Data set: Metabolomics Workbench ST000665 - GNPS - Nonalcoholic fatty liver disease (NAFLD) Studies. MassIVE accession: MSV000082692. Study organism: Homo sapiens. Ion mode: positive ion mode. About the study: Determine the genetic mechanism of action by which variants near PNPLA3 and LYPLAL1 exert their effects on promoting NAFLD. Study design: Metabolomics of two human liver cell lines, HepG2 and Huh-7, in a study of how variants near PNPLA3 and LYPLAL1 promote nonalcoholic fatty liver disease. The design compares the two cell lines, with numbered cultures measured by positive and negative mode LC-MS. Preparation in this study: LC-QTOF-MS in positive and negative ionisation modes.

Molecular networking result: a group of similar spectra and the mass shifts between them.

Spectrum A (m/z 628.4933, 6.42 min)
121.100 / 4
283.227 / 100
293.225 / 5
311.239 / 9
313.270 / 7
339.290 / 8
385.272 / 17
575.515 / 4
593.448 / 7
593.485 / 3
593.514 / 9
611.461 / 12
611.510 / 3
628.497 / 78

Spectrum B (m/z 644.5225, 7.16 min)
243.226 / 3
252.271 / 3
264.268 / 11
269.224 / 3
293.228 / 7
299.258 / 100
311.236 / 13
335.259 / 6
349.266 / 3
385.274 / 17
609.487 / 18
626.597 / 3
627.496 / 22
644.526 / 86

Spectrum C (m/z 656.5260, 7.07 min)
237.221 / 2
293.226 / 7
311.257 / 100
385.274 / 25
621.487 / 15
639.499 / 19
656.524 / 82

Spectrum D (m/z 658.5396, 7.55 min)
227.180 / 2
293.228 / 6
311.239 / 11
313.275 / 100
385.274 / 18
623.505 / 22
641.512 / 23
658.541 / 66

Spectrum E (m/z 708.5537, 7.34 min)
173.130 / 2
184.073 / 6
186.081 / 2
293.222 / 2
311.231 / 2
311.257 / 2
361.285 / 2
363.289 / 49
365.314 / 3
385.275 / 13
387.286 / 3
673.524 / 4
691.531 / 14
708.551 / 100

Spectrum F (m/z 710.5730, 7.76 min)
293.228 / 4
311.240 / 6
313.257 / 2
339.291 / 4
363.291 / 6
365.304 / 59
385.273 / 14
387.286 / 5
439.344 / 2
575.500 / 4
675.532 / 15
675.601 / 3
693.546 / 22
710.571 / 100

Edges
D = C +H2 (2.014)
C = B +C (12.004)
E = C +C4H4 (52.028)
C = A +C2H4 (28.033)
F = C +C4H6 (54.047)

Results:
C: DG 16:1_22:6, C41H66O5, [M+NH4]+; diacylglycerol by its class-specific fragments.
D: DG 16:0_22:6, C41H68O5, [M+NH4]+; diacylglycerol by its class-specific fragments.
B: [M+NH4]+ of DG 15:0_22:6, C40H66O5 (rule-based lipid annotation).
E: Level 3: DG 20:3_22:6 | C45H70O5 | [M+NH4]+. Double-bond positions are not determined.
A: Tentative composition C39H66NO5+.
F: Assigned ions: 693.546 C45H73O5+, 365.304 C23H41O3+. diacylglycerol; DG 20:2_22:6; C45H72O5; [M+NH4]+.
